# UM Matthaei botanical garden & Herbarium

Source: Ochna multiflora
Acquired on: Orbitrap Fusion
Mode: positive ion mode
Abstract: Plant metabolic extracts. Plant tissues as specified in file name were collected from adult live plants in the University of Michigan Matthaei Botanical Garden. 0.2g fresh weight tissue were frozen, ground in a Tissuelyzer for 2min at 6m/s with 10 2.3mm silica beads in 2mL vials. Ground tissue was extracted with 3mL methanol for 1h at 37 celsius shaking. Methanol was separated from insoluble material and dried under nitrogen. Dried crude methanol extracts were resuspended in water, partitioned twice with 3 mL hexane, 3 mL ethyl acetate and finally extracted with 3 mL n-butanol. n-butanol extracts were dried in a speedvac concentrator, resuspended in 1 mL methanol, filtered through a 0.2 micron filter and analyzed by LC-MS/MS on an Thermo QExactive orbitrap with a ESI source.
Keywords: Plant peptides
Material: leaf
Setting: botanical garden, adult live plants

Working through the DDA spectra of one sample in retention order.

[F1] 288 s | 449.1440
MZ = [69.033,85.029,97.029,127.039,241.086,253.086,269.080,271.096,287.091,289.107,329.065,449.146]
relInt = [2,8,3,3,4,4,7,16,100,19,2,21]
Ion formula probably C22H25O10+.
Peak formulas, by exact mass: 85.029 = C4H5O2+ | 269.080 = C16H13O4+ | 271.096 = C16H15O4+ | 287.091 = C16H15O5+ | 289.107 = C16H17O5+ | 449.146 = C22H25O10+ (precursor)

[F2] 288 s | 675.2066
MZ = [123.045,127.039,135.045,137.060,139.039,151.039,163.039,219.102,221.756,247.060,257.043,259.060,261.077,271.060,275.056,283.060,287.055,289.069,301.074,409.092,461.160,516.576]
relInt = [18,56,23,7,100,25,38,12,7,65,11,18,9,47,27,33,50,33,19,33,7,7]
Ion C36H35O13+, likely [M+H]+ of C36H34O13; structure open. Class: Flavonoids.
Peak formulas, by exact mass: 123.045 = C7H7O2+ | 127.039 = C6H7O3+ | 135.045 = C8H7O2+ | 137.060 = C8H9O2+ | 139.039 = C7H7O3+ | 151.039 = C8H7O3+ | 163.039 = C9H7O3+ | 219.102 = C13H15O3+ | 247.060 = C13H11O5+ | 259.060 = C14H11O5+ | 261.077 = C14H13O5+ | 271.060 = C15H11O5+ | 275.056 = C14H11O6+ | 283.060 = C16H11O5+ | 287.055 = C15H11O6+ | 409.092 = C22H17O8+ | 461.160 = C27H25O7+

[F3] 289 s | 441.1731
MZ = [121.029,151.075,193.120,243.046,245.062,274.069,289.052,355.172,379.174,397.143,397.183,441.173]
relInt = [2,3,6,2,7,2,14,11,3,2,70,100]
Ion C19H30NaO10+, likely [M+Na]+ of C19H30O10; structure open.
Peak formulas, by exact mass: 151.075 = C9H11O2+ | 193.120 = C10H18NaO2+ | 355.172 = C16H28NaO7+ | 397.183 = C18H30NaO8+ | 441.173 = C19H30NaO10+ (precursor)

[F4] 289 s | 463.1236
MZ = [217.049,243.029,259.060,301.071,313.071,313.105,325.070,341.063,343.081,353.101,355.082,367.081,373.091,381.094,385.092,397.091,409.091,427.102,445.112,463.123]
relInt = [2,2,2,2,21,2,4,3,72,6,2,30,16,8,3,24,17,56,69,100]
Composition C22H23O11+; not identified further. Class: Flavonoids.
Peak formulas, by exact mass: 313.071 = C17H13O6+ | 343.081 = C18H15O7+ | 367.081 = C20H15O7+ | 373.091 = C19H17O8+ | 427.102 = C22H19O9+ | 445.112 = C22H21O10+ | 463.123 = C22H23O11+ (precursor)

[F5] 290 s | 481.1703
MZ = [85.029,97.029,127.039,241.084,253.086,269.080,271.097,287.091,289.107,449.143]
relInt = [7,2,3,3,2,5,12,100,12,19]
Composition C23H29O11+; not identified further.
Peak formulas, by exact mass: 85.029 = C4H5O2+ | 269.080 = C16H13O4+ | 271.097 = C16H15O4+ | 287.091 = C16H15O5+ | 289.107 = C16H17O5+ | 449.143 = C22H25O10+

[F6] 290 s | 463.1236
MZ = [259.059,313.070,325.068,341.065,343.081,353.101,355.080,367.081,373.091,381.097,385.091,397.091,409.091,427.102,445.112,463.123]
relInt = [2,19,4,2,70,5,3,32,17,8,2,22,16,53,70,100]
Composition C22H23O11+; not identified further. Class: Flavonoids.
Peak formulas, by exact mass: 343.081 = C18H15O7+ | 367.081 = C20H15O7+ | 373.091 = C19H17O8+ | 381.097 = C21H17O7+ | 397.091 = C21H17O8+ | 409.091 = C22H17O8+ | 427.102 = C22H19O9+ | 445.112 = C22H21O10+ | 463.123 = C22H23O11+ (precursor)

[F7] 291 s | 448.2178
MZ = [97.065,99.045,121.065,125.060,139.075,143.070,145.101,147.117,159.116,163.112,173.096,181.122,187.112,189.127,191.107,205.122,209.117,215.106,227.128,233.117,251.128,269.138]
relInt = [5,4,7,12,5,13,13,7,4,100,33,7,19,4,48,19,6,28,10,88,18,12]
Ion C20H34NO10+, likely [M+NH4]+ of C20H30O10; structure open.
Possible structures for C20H30O10 [M+NH4]+ (probability): CC(C=CC(=O)O)=CC=CCC(OC1OC(CO)C(O)C(O)C1O)C(C)CC(=O)O 0.41 | none of these 0.59
Peak formulas, by exact mass: 97.065 = C6H9O+ | 99.045 = C5H7O2+ | 121.065 = C8H9O+ | 125.060 = C7H9O2+ | 139.075 = C8H11O2+ | 143.070 = C7H11O3+ | 145.101 = C11H13+ | 147.117 = C11H15+ | 159.116 = C12H15+ | 163.112 = C11H15O+ | 173.096 = C12H13O+ | 181.122 = C11H17O2+ | 187.112 = C13H15O+ | 189.127 = C13H17O+ | 191.107 = C12H15O2+ | 205.122 = C13H17O2+ | 215.106 = C14H15O2+ | 227.128 = C12H19O4+ | 233.117 = C14H17O3+ | 251.128 = C14H19O4+

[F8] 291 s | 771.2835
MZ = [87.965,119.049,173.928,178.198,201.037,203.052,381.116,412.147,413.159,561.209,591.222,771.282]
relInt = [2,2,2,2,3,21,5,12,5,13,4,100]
Ion C37H48NaO16+, likely [M+Na]+ of C37H48O16; structure open.
Possible structures for C37H48O16 [M+Na]+ (probability): COc1cc(C(OC2OC(CO)C(O)C(O)C2O)C(CO)Oc2c(OC)cc(C3Oc4c(OC)cc(CCCO)cc4C3CO)cc2OC)ccc1O (in silico) 0.11 | COc1cc(C(O)C(COC2OC(CO)C(O)C(O)C2O)Oc2c(OC)cc(C3Oc4c(OC)cc(CCCO)cc4C3CO)cc2OC)ccc1O (in silico) 0.04 | COc1cc(CC2COC(c3cc(OC)c(OC(CO)C(OC4OC(CO)C(O)C(O)C4O)c4ccc(O)c(OC)c4)c(OC)c3)C2CO)ccc1O (in silico) 0.03 | none of these 0.82
Peak formulas, by exact mass: 119.049 = C8H7O+ | 201.037 = C6H10NaO6+ | 203.052 = C6H12NaO6+ | 381.116 = C16H22NaO9+ | 412.147 = C30H20O2+• | 561.209 = C30H34NaO9+ | 591.222 = C31H36NaO10+ | 771.282 = C37H48NaO16+ (precursor)

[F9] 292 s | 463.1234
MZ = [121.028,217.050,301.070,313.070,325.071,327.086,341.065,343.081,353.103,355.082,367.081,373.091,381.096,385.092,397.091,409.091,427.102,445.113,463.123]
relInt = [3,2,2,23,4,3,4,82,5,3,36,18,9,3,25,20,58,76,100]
Composition C22H23O11+; not identified further.
Peak formulas, by exact mass: 313.070 = C17H13O6+ | 325.071 = C18H13O6+ | 343.081 = C18H15O7+ | 353.103 = C20H17O6+ | 355.082 = C19H15O7+ | 367.081 = C20H15O7+ | 373.091 = C19H17O8+ | 381.096 = C21H17O7+ | 397.091 = C21H17O8+ | 409.091 = C22H17O8+ | 427.102 = C22H19O9+ | 445.113 = C22H21O10+ | 463.123 = C22H23O11+ (precursor)

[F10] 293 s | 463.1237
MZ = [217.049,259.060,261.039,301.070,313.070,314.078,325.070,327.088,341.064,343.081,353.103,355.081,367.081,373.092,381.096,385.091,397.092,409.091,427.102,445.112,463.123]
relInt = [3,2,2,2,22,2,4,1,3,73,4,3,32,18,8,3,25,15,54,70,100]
Composition C22H23O11+; not identified further. Class: Flavonoids.
Peak formulas, by exact mass: 313.070 = C17H13O6+ | 325.070 = C18H13O6+ | 343.081 = C18H15O7+ | 353.103 = C20H17O6+ | 367.081 = C20H15O7+ | 373.092 = C19H17O8+ | 381.096 = C21H17O7+ | 397.092 = C21H17O8+ | 409.091 = C22H17O8+ | 427.102 = C22H19O9+ | 445.112 = C22H21O10+ | 463.123 = C22H23O11+ (precursor)

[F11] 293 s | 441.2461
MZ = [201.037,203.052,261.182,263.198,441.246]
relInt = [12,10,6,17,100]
Ion C21H38NaO8+, likely [M+Na]+ of C21H38O8; structure open.
Peak formulas, by exact mass: 201.037 = C6H10NaO6+ | 203.052 = C6H12NaO6+ | 261.182 = C15H26NaO2+ | 263.198 = C15H28NaO2+ | 441.246 = C21H38NaO8+ (precursor)

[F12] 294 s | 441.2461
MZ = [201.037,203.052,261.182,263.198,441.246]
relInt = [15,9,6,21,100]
Ion C21H38NaO8+, likely [M+Na]+ of C21H38O8; structure open.
Peak formulas, by exact mass: 201.037 = C6H10NaO6+ | 203.052 = C6H12NaO6+ | 263.198 = C15H28NaO2+ | 441.246 = C21H38NaO8+ (precursor)
